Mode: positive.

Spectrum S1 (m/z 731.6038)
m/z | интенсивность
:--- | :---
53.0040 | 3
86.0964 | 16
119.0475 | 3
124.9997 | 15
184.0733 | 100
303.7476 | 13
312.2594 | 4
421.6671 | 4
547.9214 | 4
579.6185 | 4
Fragments are those of a sphingomyelin. Mass fits SM 36:1;O2, C41H83N2O6P, as [M+H]+. RT 734 s. Energy setting: 40.
Annotated peaks: m/z 86.0964 C5H12N+

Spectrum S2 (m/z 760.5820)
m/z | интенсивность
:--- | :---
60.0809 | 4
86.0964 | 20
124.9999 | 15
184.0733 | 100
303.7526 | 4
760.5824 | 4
[M+H]+ of PC 34:1, C42H82NO8P (rule-based lipid annotation). Only the total of carbons and double bonds is known. RT 734 s. Energy setting: 40.
Annotated peaks: m/z 86.0964 C5H12N+ | m/z 760.5824 precursor

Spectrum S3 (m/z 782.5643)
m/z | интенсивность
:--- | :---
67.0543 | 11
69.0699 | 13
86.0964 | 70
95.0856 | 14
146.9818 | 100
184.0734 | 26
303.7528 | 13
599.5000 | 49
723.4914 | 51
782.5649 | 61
Tentative composition C42H82NNaO8P+. Likely class: Glycerophospholipids. RT 734 s. Energy setting: 40.
Annotated peaks: m/z 67.0543 C5H7+ | m/z 69.0699 C5H9+ | m/z 86.0964 C5H12N+ | m/z 95.0856 C7H11+ | m/z 146.9818 C2H5NaO4P+ | m/z 723.4914 C39H73NaO8P+ loss of C3H9N | m/z 782.5649 precursor

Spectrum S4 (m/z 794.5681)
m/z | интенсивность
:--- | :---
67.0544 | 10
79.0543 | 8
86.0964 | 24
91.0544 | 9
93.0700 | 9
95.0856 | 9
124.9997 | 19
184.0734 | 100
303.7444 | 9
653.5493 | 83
The ion is C45H81NO8P+. Likely class: Glycerophospholipids. RT 735 s. Energy setting: 40.
Annotated peaks: m/z 67.0544 C5H7+ | m/z 79.0543 C6H7+ | m/z 86.0964 C5H12N+ | m/z 91.0544 C7H7+ | m/z 93.0700 C7H9+ | m/z 95.0856 C7H11+ | m/z 653.5493 C43H73O4+

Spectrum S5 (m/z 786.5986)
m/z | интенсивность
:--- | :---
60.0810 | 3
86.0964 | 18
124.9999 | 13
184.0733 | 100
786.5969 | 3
PC 36:2, C44H84NO8P, [M+H]+; phosphatidylcholine by its class-specific fragments. RT 736 s. Energy setting: 40.
Annotated peaks: m/z 86.0964 C5H12N+ | m/z 786.5969 precursor

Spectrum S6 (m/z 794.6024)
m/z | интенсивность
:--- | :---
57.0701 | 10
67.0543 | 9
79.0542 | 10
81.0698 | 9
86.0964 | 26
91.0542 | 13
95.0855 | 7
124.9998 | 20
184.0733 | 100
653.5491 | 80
Lipid PC O-38:5 (C46H84NO7P, [M+H]+); chains and positions are not fixed. RT 737 s. Energy setting: 40.
Annotated peaks: m/z 57.0701 C4H9+ | m/z 67.0543 C5H7+ | m/z 79.0542 C6H7+ | m/z 81.0698 C6H9+ | m/z 86.0964 C5H12N+ | m/z 91.0542 C7H7+ | m/z 95.0855 C7H11+

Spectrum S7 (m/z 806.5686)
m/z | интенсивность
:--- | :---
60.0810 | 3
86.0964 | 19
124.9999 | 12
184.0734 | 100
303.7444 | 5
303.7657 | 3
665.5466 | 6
The ion is C46H81NO8P+. Likely class: Glycerophospholipids. RT 737 s. Energy setting: 40.
Annotated peaks: m/z 86.0964 C5H12N+

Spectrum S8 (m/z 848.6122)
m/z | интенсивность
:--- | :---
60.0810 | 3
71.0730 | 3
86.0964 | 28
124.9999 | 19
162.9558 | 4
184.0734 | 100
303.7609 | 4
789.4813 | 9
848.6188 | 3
C49H87NO8P+; most likely C49H86NO8P as [M+H]+. No structure assigned. Likely class: Glycerophospholipids. RT 737 s. Energy setting: 40.
Annotated peaks: m/z 86.0964 C5H12N+ | m/z 848.6188 precursor

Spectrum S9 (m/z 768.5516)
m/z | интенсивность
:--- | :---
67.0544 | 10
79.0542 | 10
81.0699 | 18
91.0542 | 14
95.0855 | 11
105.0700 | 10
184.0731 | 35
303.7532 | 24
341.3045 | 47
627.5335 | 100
The ion is C43H79NO8P+. Likely class: Glycerophospholipids. RT 738 s. Energy setting: 40.
Annotated peaks: m/z 67.0544 C5H7+ | m/z 79.0542 C6H7+ | m/z 81.0699 C6H9+ | m/z 91.0542 C7H7+ | m/z 95.0855 C7H11+ | m/z 105.0700 C8H9+ | m/z 341.3045 C21H41O3+ | m/z 627.5335 C41H71O4+

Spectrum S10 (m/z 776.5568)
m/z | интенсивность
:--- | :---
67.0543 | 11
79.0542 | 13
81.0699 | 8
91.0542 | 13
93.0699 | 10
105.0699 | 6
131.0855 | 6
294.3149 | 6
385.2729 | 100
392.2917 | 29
The ion is C45H79NO7P+. Likely class: Glycerophospholipids. RT 738 s. Energy setting: 40.
Annotated peaks: m/z 67.0543 C5H7+ | m/z 79.0542 C6H7+ | m/z 81.0699 C6H9+ | m/z 91.0542 C7H7+ | m/z 93.0699 C7H9+ | m/z 105.0699 C8H9+ | m/z 131.0855 C10H11+ | m/z 294.3149 C20H40N+ | m/z 392.2917 C20H43NO4P+

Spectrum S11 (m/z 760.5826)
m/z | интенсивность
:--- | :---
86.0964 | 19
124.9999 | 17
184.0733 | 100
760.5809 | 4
Fragments are those of a phosphatidylcholine. Mass fits PC 34:1, C42H82NO8P, as [M+H]+. Sum composition; the individual chains are not resolved. RT 739 s. Energy setting: 40.
Annotated peaks: m/z 86.0964 C5H12N+ | m/z 760.5809 precursor

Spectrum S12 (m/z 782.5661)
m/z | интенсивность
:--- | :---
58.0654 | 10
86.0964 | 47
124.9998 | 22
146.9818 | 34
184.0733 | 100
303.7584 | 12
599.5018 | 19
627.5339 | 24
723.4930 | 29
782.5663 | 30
The ion is C42H82NNaO8P+. Likely class: Glycerophospholipids. RT 740 s. Energy setting: 40.
Annotated peaks: m/z 58.0654 C3H8N+ | m/z 86.0964 C5H12N+ | m/z 146.9818 C2H5NaO4P+ | m/z 723.4930 C39H73NaO8P+ loss of C3H9N | m/z 782.5663 precursor

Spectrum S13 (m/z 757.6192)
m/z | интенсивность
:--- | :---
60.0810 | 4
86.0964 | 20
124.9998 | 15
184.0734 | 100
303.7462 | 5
SM 38:2;O2, C43H85N2O6P, [M+H]+; sphingomyelin by its class-specific fragments. RT 740 s. Energy setting: 40.
Annotated peaks: m/z 86.0964 C5H12N+

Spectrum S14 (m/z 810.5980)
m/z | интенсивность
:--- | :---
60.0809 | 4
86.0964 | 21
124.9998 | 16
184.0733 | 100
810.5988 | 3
Lipid: PC 38:4 (C46H84NO8P, [M+H]+). Only the total of carbons and double bonds is known. RT 741 s. Energy setting: 40.
Annotated peaks: m/z 86.0964 C5H12N+ | m/z 810.5988 precursor

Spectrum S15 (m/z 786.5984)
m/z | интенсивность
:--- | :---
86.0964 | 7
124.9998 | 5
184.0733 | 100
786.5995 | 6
The ion is C44H85NO8P+. Likely class: Glycerophospholipids. RT 741 s. Energy setting: 40.
Annotated peaks: m/z 86.0964 C5H12N+ | m/z 786.5995 precursor

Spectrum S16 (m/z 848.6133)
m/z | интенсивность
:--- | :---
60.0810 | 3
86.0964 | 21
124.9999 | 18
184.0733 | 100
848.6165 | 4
The ion is C49H87NO8P+. Likely class: Glycerophospholipids. RT 741 s. Energy setting: 40.
Annotated peaks: m/z 86.0964 C5H12N+ | m/z 848.6165 precursor

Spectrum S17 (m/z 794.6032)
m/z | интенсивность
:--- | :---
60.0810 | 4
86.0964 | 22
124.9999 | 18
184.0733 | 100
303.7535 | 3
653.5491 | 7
Level 3: PC O-38:5 | C46H84NO7P | [M+H]+. RT 742 s. Energy setting: 40.
Annotated peaks: m/z 86.0964 C5H12N+

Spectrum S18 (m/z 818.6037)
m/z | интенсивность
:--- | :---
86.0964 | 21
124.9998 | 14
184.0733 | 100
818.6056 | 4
ether phosphatidylcholine; PC O-40:7; C48H84NO7P; [M+H]+. RT 742 s. Energy setting: 40.
Annotated peaks: m/z 86.0964 C5H12N+ | m/z 818.6056 precursor

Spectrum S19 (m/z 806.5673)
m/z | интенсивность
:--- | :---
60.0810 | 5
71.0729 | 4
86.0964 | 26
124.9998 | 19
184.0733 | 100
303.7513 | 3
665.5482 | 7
The ion is C46H81NO8P+. Likely class: Glycerophospholipids. RT 742 s. Energy setting: 40.
Annotated peaks: m/z 60.0810 C3H10N+ | m/z 86.0964 C5H12N+

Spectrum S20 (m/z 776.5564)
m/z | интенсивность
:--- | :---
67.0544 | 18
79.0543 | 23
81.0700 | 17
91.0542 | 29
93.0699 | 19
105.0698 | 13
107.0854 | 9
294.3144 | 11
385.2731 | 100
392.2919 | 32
The ion is C45H79NO7P+. Likely class: Glycerophospholipids. RT 743 s. Energy setting: 40.
Annotated peaks: m/z 67.0544 C5H7+ | m/z 79.0543 C6H7+ | m/z 81.0700 C6H9+ | m/z 91.0542 C7H7+ | m/z 93.0699 C7H9+ | m/z 105.0698 C8H9+ | m/z 107.0854 C8H11+ | m/z 294.3144 C20H40N+ | m/z 392.2919 C20H43NO4P+

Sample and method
Organism: Homo sapiens
MS platform: Thermo Q Exactive HF-X Orbitrap
Treatment: beta-glucan
Method: reversed phase C18, positive mode
Material: monocytes (cultured cells)
Sample metadata: sample source: Cultured cells; chromatography: Reversed phase; ACQUITY UPLC BEH C18 (100 x 2.1mm,1.7um)
Dataset: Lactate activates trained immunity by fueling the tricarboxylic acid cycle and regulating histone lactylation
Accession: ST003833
